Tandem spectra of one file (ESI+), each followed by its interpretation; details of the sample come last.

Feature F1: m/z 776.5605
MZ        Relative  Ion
86.097    0.04      C5H12N+
91.952    0.05
120.967   0.02
164.009   0.03
184.074   1.00      C5H15NO4P+
185.077   0.05
186.079   0.03
635.536   0.03
Annotation?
C45H79NO7P+; most likely C45H78NO7P as [M+H]+. No structure assigned. Likely class: Glycerophospholipids. Confidence 0.93. Retention 14.2 min. CE 27.5.

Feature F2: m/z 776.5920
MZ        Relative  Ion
91.951    0.14
146.982   0.12      C2H5NaO4P+
149.046   0.08
167.056   0.14
184.074   1.00
185.077   0.17
225.043   0.10
226.044   0.08
227.041   0.08
239.096   0.19
240.096   0.13
241.093   0.16
301.060   0.09
652.604   0.40      C42H79NNaO2+
Which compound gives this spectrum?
Composition C44H84NNaO6P+; not identified further. Another ion of the same compound would help confirm this. Confidence 0.93. Retention 15.1 min. CE 27.5.

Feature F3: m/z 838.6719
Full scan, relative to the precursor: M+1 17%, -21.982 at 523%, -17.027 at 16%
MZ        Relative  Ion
86.097    0.38      C5H12N+
87.100    0.10
146.982   0.52      C2H5NaO4P+
147.986   0.04
148.987   0.04
184.074   0.24
615.618   0.04
633.587   0.04
653.606   0.22
654.610   0.39
655.615   1.00
778.603   0.08
779.605   0.38      C43H85N2NaO6P+
838.665   0.05
Best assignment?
Composition C46H94N3NaO6P+; not identified further. Another ion of the same compound would help confirm this. Confidence 0.91. Retention 14.9 min. CE 27.5.

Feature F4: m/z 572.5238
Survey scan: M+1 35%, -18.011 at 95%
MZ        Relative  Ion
60.045    0.78      C2H6NO+
83.086    0.09      C6H11+
91.953    0.31
142.131   0.07
252.270   0.12      C17H34N+
264.270   0.55      C18H34N+
265.255   0.17      C18H33O+
282.281   1.00      C18H36NO+
288.891   0.07
300.292   0.28      C18H38NO2+
536.509   0.18      C34H66NO3+
554.516   0.45      C34H68NO4+
What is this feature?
Composition C34H70NO5+; not identified further. Likely class: Sphingolipids. Confidence 1.00. Retention 7.9 min. CE 27.5.

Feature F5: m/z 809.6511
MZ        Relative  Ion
86.097    0.16      C5H12N+
87.100    0.02
146.982   0.45
147.986   0.02
184.074   1.00      C5H15NO4P+
604.541   0.08
625.517   0.03
626.522   0.21
750.516   0.04
Annotation?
Lipid SM 42:4;O2 (C47H89N2O6P, [M+H]+); chains and positions are not fixed. Another ion of the same compound would help confirm this. Confidence 0.92. Retention 11.7 min. CE 27.5.

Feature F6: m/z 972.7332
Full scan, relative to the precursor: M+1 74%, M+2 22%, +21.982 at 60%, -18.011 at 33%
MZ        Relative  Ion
91.952    0.22
106.035   0.04
252.271   0.08      C17H34N+
264.270   1.00      C18H34N+
264.293   0.03
282.280   0.16      C18H36NO+
296.007   0.05      C11H6NO9+
407.075   0.05
612.614   0.07      C42H78NO+
630.616   0.09      C42H80NO2+
Best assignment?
C54H102NO13+; most likely C54H101NO13 as [M+H]+. No structure assigned. Likely class: Sphingolipids. Confidence 0.94. Retention 14.7 min. CE 27.5.

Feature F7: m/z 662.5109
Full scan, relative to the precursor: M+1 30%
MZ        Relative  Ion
63.095    0.02
69.058    0.02
86.097    0.03
91.950    0.19
184.074   1.00      C5H15NO4P+
295.918   0.02
352.971   0.02
461.443   0.02
What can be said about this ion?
[M+H]+ of PC O-28:1, C36H72NO7P (rule-based lipid annotation). Retention 7.8 min. CE 27.5.

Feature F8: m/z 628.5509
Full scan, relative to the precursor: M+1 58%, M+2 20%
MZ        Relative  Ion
57.070    0.80      C4H9+
71.086    0.69      C5H11+
85.101    0.33      C6H13+
95.086    0.64      C7H11+
109.102   0.41      C8H13+
127.112   0.45      C8H15O+
155.144   0.42      C10H19O+
183.175   0.52      C12H23O+
264.270   1.00      C18H34N+
355.287   0.57      C21H39O4+
383.317   0.82      C23H43O4+
411.348   0.97      C25H47O4+
439.380   0.61      C27H51O4+
467.410   0.67      C29H55O4+
Identity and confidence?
Composition C37H74NO6+; not identified further. Likely class: Glycerolipids. Confidence 1.00. Retention 15.2 min. CE 27.5.

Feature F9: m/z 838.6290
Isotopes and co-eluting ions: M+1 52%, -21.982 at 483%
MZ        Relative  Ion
71.086    0.02
81.070    0.03
83.086    0.02
86.097    0.31      C5H12N+
91.952    0.08
95.086    0.03
97.102    0.02
146.982   1.00      C2H5NaO4P+
184.074   0.09
188.009   0.03
633.584   0.19
655.565   0.41
779.558   0.12      C43H81NaO8P+
838.628   0.05      C46H90NNaO8P+ (precursor)
What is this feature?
Composition C46H90NNaO8P+; not identified further. Likely class: Glycerophospholipids. Another ion of the same compound would help confirm this. Confidence 0.96. Retention 15.2 min. CE 27.5.

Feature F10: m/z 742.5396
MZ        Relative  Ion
86.097    0.04
184.074   1.00      C5H15NO4P+
601.522   0.03
Best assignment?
Lipid PE 36:3 (C41H76NO8P, [M+H]+); chains and positions are not fixed. Confidence 0.99. Retention 10.1 min. CE 27.5.

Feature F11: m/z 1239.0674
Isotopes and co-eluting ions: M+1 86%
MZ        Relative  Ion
91.954    0.09
95.086    0.12      C7H11+
109.102   0.06      C8H13+
155.144   0.11      C10H19O+
183.175   0.16      C12H23O+
204.161   0.03
300.881   0.03
411.348   1.00      C25H47O4+
439.380   0.57      C27H51O4+
617.515   0.04
618.515   0.04
643.525   0.11
644.524   0.07
707.653   0.03
Annotation?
Ion formula probably C74H144NO12+. Retention 14.7 min. CE 27.5.

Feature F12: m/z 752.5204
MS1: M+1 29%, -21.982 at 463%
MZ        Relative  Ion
67.055    0.03      C5H7+
81.071    0.04      C6H9+
86.097    0.32      C5H12N+
91.949    0.09
91.955    0.07
95.086    0.04      C7H11+
146.982   1.00      C2H5NaO4P+
184.074   0.26
407.796   0.03
435.960   0.04
459.502   0.03
547.475   0.27
569.456   0.60
693.445   0.10      C37H67NaO8P+
Annotation?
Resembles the [M+Na]+ spectrum of PC 34:1 (m/z 782.5670); the precursor differs by -C2H6. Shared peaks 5, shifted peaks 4. Ion C40H76NNaO8P+, neutral C40H76NO8P. The scaffold is a hypothesis. Retention 8.2 min. CE 27.5.

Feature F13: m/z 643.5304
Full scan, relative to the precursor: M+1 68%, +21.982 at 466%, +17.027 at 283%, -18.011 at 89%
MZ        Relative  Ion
81.070    0.26      C6H9+
84.001    0.19
91.948    0.23
91.953    0.51
110.971   0.21
121.102   0.44      C9H13+
137.998   0.20
171.117   0.24      C13H15+
173.132   0.26      C13H17+
189.166   0.29
203.181   0.25      C15H23+
269.225   0.39
287.237   1.00      C20H31O+
339.290   0.50      C21H39O3+
Annotation?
Ion formula probably C41H71O5+. Retention 12.4 min. CE 27.5.

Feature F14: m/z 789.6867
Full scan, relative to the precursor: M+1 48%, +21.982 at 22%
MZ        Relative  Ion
86.097    0.04
91.952    0.02
184.074   1.00      C5H15NO4P+
185.077   0.06
Identity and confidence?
C45H94N2O6P+; most likely C45H93N2O6P as [M+H]+. No structure assigned. Likely class: Sphingolipids. Confidence 0.92. Retention 15.9 min. CE 27.5.

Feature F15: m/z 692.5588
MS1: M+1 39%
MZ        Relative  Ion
86.097    0.03
184.074   1.00      C5H15NO4P+
What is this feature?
Lipid PC O-30:0 (C38H78NO7P, [M+H]+); chains and positions are not fixed. Confidence 0.96. Retention 9.8 min. CE 27.5.

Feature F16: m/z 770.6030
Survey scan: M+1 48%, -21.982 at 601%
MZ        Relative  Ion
57.034    0.05      C3H5O+
57.070    0.10      C4H9+
71.086    0.09      C5H11+
85.102    0.10      C6H13+
86.097    0.11      C5H12N+
91.954    0.13
146.982   0.22      C2H5NaO4P+
165.130   0.04
184.074   1.00
319.763   0.05
356.869   0.04
565.558   0.09      C37H73O3+
615.812   0.04
711.537   0.18      C39H77NaO7P+
Identity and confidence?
Composition C42H86NNaO7P+; not identified further. Likely class: Glycerophospholipids. Another ion of the same compound would help confirm this. Confidence 0.98. Retention 14.8 min. CE 27.5.

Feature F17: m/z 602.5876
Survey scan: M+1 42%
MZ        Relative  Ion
67.985    0.04
69.070    0.04      C5H9+
81.070    0.05      C6H9+
91.948    0.09
91.955    0.11
95.086    0.04      C7H11+
109.101   0.07      C8H13+
232.208   0.04      C16H26N+
236.238   0.26      C16H30N+
252.271   0.10      C17H34N+
254.246   0.07      C16H32NO+
264.269   1.00      C18H34N+
282.280   0.16      C18H36NO+
453.518   0.04
Identity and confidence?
Level 3: Cer 18:1;O2/22:1 | C40H77NO3 | [M+H-H2O]+. Retention 13.3 min. CE 27.5.

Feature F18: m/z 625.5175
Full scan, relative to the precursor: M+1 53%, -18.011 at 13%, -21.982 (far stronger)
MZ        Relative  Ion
57.070    0.70      C4H9+
67.055    0.57      C5H7+
69.070    0.46      C5H9+
71.086    0.76      C5H11+
79.054    0.48      C6H7+
81.070    0.70      C6H9+
85.101    0.66      C6H13+
91.055    0.44      C7H7+
91.952    0.98
93.070    0.62      C7H9+
95.086    1.00      C7H11+
109.102   0.54      C8H13+
119.086   0.51      C9H11+
625.513   0.43      C39H70NaO4+ (precursor)
Annotation?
Composition C39H70NaO4+; not identified further. Another ion of the same compound would help confirm this. Confidence 0.91. Retention 10.0 min. CE 27.5.

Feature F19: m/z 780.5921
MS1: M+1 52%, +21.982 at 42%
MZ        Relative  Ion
57.070    0.07      C4H9+
67.055    0.12      C5H7+
86.097    0.10      C5H12N+
91.952    0.31
93.071    0.12      C7H9+
95.086    0.20      C7H11+
131.085   0.09      C10H11+
146.983   0.31
184.074   1.00      C5H15NO4P+
304.059   0.08
389.306   0.77      C25H41O3+
392.294   0.21
438.090   0.08
597.484   0.22
Best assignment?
C45H83NO7P+; most likely C45H82NO7P as [M+H]+. No structure assigned. Likely class: Glycerophospholipids. Confidence 0.91. Retention 14.2 min. CE 27.5.

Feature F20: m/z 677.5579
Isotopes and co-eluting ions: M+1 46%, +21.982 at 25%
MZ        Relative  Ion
86.097    0.03
184.074   1.00      C5H15NO4P+
What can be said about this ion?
C37H78N2O6P+; most likely C37H77N2O6P as [M+H]+. No structure assigned. Likely class: Sphingolipids. Confidence 0.93. Retention 7.6 min. CE 27.5.

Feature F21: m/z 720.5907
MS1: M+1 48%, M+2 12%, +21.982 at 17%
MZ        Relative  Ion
86.097    0.02
184.074   1.00      C5H15NO4P+
Annotation?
Composition C40H83NO7P+; not identified further. Confidence 1.00. Retention 12.4 min. CE 27.5.

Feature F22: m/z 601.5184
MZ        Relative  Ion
67.055    0.43      C5H7+
69.070    0.45      C5H9+
81.070    1.00      C6H9+
83.086    0.59      C6H11+
91.948    0.58
91.955    0.66
93.070    0.33      C7H9+
95.086    0.88      C7H11+
97.102    0.31      C7H13+
109.102   0.73      C8H13+
121.102   0.46      C9H13+
135.117   0.35      C10H15+
149.133   0.29      C11H17+
601.521   0.65      C39H69O4+ (precursor)
Annotation?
Ion formula probably C39H69O4+. Retention 13.1 min. CE 27.5.

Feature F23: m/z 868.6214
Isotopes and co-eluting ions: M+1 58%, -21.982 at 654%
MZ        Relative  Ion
86.097    0.20      C5H12N+
91.948    0.10
91.953    0.13
95.086    0.05      C7H11+
146.982   0.50      C2H5NaO4P+
184.074   1.00
185.077   0.14
186.079   0.07
627.531   0.09
685.545   0.10
700.187   0.06
785.588   0.06
809.544   0.21      C47H79NaO7P+
What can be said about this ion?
Composition C50H88NNaO7P+; not identified further. Another ion of the same compound would help confirm this. Confidence 0.96. Retention 13.9 min. CE 27.5.

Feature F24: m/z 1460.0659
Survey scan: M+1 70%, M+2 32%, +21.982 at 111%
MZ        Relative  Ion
184.074   1.00      C5H15NO4P+
185.874   0.03
332.317   0.03
345.833   0.03
363.867   0.03
1031.165  0.04
1058.161  0.04
1201.971  0.04
1361.209  0.04
Which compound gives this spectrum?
Lipid PC 32:2 (C40H76NO8P, [2M+H]+); chains and positions are not fixed. Another ion of the same compound would help confirm this. Confidence 0.91. Retention 7.7 min. CE 27.5.

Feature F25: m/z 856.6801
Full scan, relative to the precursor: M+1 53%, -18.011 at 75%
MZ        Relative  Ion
86.097    0.05      C5H12N+
91.948    0.07
91.954    0.06
99.989    0.03
184.074   1.00      C5H15NO4P+
191.139   0.04
423.968   0.03
491.776   0.04
604.278   0.03
673.634   0.05
692.665   0.04
846.112   0.05
What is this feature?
Precursor ion composition C49H95NO8P+; no structure assigned. Retention 15.9 min. CE 27.5.

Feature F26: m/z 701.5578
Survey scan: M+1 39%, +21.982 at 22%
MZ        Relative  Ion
86.097    0.04
184.074   1.00      C5H15NO4P+
Best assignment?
Lipid SM 34:2;O2 (C39H77N2O6P, [M+H]+); chains and positions are not fixed. Confidence 0.97. Retention 7.5 min. CE 27.5.

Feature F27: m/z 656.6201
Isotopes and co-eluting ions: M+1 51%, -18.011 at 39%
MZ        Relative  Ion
60.045    0.79      C2H6NO+
91.948    0.11
91.953    0.18
225.985   0.08
252.269   0.18      C17H34N+
264.269   0.42      C18H34N+
265.253   0.11      C18H33O+
270.280   0.09      C17H36NO+
282.280   1.00      C18H36NO+
300.291   0.30      C18H38NO2+
351.330   0.08      C23H43O2+
356.355   0.12      C22H46NO2+
620.605   0.17      C40H78NO3+
638.610   0.56      C40H80NO4+
Best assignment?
Composition C40H82NO5+; not identified further. Confidence 1.00. Retention 14.2 min. CE 27.5.

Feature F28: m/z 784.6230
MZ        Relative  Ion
86.097    0.07      C5H12N+
146.982   0.05
184.074   1.00      C5H15NO4P+
Annotation?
C45H87NO7P+; most likely C45H86NO7P as [M+H]+. No structure assigned. Likely class: Glycerophospholipids. Confidence 0.93. Retention 12.3 min. CE 27.5.

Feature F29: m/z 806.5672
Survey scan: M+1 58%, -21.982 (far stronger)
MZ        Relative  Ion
57.070    0.03
86.097    0.36      C5H12N+
91.952    0.06
109.102   0.03
125.000   0.03
146.982   0.76      C2H5NaO4P+
184.074   1.00
313.274   0.08      C19H37O3+
491.256   0.03
601.519   0.10
623.503   0.78
623.606   0.03
747.498   0.12      C41H73NaO8P+
806.569   0.03      C44H82NNaO8P+ (precursor)
Annotation?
Ion formula probably C44H82NNaO8P+. Likely class: Glycerophospholipids. Confidence 0.60. Retention 10.5 min. CE 27.5.

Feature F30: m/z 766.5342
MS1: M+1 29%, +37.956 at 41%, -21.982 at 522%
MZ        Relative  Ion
86.097    0.36      C5H12N+
91.950    0.27
95.086    0.07      C7H11+
121.101   0.07      C9H13+
146.982   1.00      C2H5NaO4P+
184.074   0.51
185.077   0.08
232.761   0.06
242.097   0.07
561.489   0.21
583.471   0.64
Identity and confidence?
Ion formula probably C41H78NNaO8P+. Retention 8.1 min. CE 27.5.

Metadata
Organism: Mus musculus
Instrument: Thermo Q Exactive Orbitrap
This injection: treatment: vehicle; material: blood plasma; medium: linoleic acid-enriched diet; sample source: Plasma
Study: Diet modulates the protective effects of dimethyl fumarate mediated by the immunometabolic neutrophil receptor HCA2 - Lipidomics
